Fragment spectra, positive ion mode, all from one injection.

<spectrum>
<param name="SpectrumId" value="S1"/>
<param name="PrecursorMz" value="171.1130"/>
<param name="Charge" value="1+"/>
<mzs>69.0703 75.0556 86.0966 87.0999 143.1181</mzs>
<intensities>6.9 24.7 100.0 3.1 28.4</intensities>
<ann>"C5H9+ (loss of C3H6N2O2)" "C2H7N2O+ (loss of C6H8O)" "C5H12N+ (loss of C3H3NO2)" "" "C7H15N2O+ (loss of CO)"</ann>
</spectrum>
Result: Composition C8H15N2O2+; not identified further. Likely class: Carboxylic acids and derivatives. (p = 1.00). RT 2.6 min.

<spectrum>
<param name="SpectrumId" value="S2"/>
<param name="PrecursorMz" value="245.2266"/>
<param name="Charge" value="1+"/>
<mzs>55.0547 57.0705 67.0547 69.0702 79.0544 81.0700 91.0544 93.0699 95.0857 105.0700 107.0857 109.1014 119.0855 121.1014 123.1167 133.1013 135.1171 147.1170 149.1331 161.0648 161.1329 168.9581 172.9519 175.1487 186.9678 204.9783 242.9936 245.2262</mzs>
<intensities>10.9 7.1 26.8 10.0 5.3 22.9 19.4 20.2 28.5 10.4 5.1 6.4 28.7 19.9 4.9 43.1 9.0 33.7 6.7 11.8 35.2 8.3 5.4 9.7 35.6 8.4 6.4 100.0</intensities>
<ann>"C4H7+ (loss of C14H22)" "C4H9+ (loss of C14H20)" "C5H7+ (loss of C13H22)" "C5H9+ (loss of C13H20)" "C6H7+ (loss of C12H22)" "C6H9+ (loss of C12H20)" "C7H7+ (loss of C11H22)" "C7H9+ (loss of C11H20)" "C7H11+ (loss of C11H18)" "C8H9+ (loss of C10H20)" "C8H11+ (loss of C10H18)" "C8H13+ (loss of C10H16)" "C9H11+ (loss of C9H18)" "C9H13+ (loss of C9H16)" "C9H15+ (loss of C9H14)" "C10H13+ (loss of C8H16)" "C10H15+ (loss of C8H14)" "C11H15+ (loss of C7H14)" "C11H17+ (loss of C7H12)" "" "C12H17+ (loss of C6H12)" "" "" "C13H19+ (loss of C5H10)" "" "" "" "precursor"</ann>
</spectrum>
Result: Composition C18H29+; not identified further. (p = 1.00). RT 6.9 min.
Possible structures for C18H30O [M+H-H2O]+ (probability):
  octadeca-7,9,12,15-tetraen-6-ol, CCC=CCC=CCC=CC=CC(O)CCCCC 0.17
  octadeca-6,10,12,15-tetraen-9-ol, CCC=CCC=CC=CC(O)CC=CCCCCC 0.07
  octadeca-4,6,9,12-tetraen-3-ol, CCCCCC=CCC=CCC=CC=CC(O)CC 0.04
  octadeca-3,5,9,12-tetraen-7-ol, CCC=CC=CC(O)CC=CCC=CCCCCC 0.03
  something else 0.69

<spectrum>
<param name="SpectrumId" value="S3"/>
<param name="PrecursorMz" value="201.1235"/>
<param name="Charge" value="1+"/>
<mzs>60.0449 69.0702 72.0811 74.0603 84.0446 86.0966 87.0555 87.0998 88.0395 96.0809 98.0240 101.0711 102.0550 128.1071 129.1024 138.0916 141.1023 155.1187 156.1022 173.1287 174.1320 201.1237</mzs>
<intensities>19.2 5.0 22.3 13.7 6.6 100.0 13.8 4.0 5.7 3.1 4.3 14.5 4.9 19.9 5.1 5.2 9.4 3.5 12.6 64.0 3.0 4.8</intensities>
<ann>"C2H6NO+ (loss of C7H11NO2)" "C5H9+ (loss of C4H8N2O3)" "C4H10N+ (loss of C5H7NO3)" "C3H8NO+ (loss of C6H9NO2)" "C4H6NO+ (loss of C5H11NO2)" "C5H12N+ (loss of C4H5NO3)" "C3H7N2O+ (loss of C6H10O2)" "" "C3H6NO2+ (loss of C6H11NO)" "" "C4H4NO2+ (loss of C5H13NO)" "C4H9N2O+ (loss of C5H8O2)" "C4H8NO2+ (loss of C5H9NO)" "C7H14NO+ (loss of C2H3NO2)" "" "C8H12NO+ (loss of CH5NO2)" "C7H13N2O+ (loss of C2H4O2)" "" "C8H14NO2+ (loss of CH3NO)" "C8H17N2O2+ (loss of CO)" "" "precursor"</ann>
</spectrum>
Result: Composition C9H17N2O3+; not identified further. (p = 1.00). RT 2.1 min.

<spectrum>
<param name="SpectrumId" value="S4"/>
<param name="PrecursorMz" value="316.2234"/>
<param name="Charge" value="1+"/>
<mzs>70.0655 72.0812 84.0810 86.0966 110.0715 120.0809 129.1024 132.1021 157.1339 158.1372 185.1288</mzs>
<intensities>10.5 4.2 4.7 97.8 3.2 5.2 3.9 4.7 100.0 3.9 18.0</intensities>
<ann>"C4H8N+" "C4H10N+" "C5H10N+" "C5H12N+" "" "C8H10N+ (loss of C7H20N2O4)" "" "C6H14NO2+ (loss of C9H16N2O2)" "C8H17N2O+ (loss of C7H13NO3)" "" "C9H17N2O2+ (loss of C6H13NO2)"</ann>
</spectrum>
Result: C15H30N3O4+; most likely C15H29N3O4 as [M+H]+. No structure assigned. (p = 1.00). RT 2.6 min.
Possible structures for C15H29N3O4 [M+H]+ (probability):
  Ala-Ile-Ile, CCC(C)C(NC(=O)C(NC(=O)C(C)N)C(C)CC)C(=O)O 0.08
  Ala-Ile-Leu, CCC(C)C(NC(=O)C(C)N)C(=O)NC(CC(C)C)C(=O)O 0.06
  Ala-Leu-Ile, CCC(C)C(NC(=O)C(CC(C)C)NC(=O)C(C)N)C(=O)O 0.05
  Ala-Leu-Leu, CC(C)CC(NC(=O)C(CC(C)C)NC(=O)C(C)N)C(=O)O 0.03
  something else 0.78

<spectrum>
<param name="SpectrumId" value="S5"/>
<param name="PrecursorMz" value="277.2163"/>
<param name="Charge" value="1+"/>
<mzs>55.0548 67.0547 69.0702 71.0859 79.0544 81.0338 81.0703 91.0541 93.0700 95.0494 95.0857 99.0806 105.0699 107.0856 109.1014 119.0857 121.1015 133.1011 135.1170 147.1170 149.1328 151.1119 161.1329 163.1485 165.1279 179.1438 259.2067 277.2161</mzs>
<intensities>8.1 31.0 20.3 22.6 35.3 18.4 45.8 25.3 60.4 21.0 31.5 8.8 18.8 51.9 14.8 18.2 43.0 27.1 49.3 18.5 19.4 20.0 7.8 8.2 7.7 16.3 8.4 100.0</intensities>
<ann>"C4H7+" "C5H7+" "C5H9+" "C5H11+" "C6H7+ (loss of C12H22O2)" "C5H5O+ (loss of C13H24O)" "C6H9+ (loss of C12H20O2)" "C7H7+ (loss of C11H22O2)" "C7H9+ (loss of C11H20O2)" "C6H7O+ (loss of C12H22O)" "C7H11+ (loss of C11H18O2)" "C6H11O+ (loss of C12H18O)" "C8H9+ (loss of C10H20O2)" "C8H11+ (loss of C10H18O2)" "C8H13+ (loss of C10H16O2)" "C9H11+ (loss of C9H18O2)" "C9H13+ (loss of C9H16O2)" "C10H13+ (loss of C8H16O2)" "C10H15+ (loss of C8H14O2)" "C11H15+ (loss of C7H14O2)" "C11H17+ (loss of C7H12O2)" "C10H15O+ (loss of C8H14O)" "C12H17+ (loss of C6H12O2)" "C12H19+ (loss of C6H10O2)" "C11H17O+ (loss of C7H12O)" "C12H19O+ (loss of C6H10O)" "C18H27O+ (loss of H2O)" "precursor"</ann>
</spectrum>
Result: Composition C18H29O2+; not identified further. (p = 1.00). RT 7.5 min.

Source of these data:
Species: Mus musculus
Mass spectrometer: Q Exactive
Study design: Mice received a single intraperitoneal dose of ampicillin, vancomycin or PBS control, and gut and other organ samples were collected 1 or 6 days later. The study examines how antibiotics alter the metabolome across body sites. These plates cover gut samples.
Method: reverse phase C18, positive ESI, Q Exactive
Extract: methanol-water (1:1)
Dataset: ABX 3D Mouse Plates 1-16
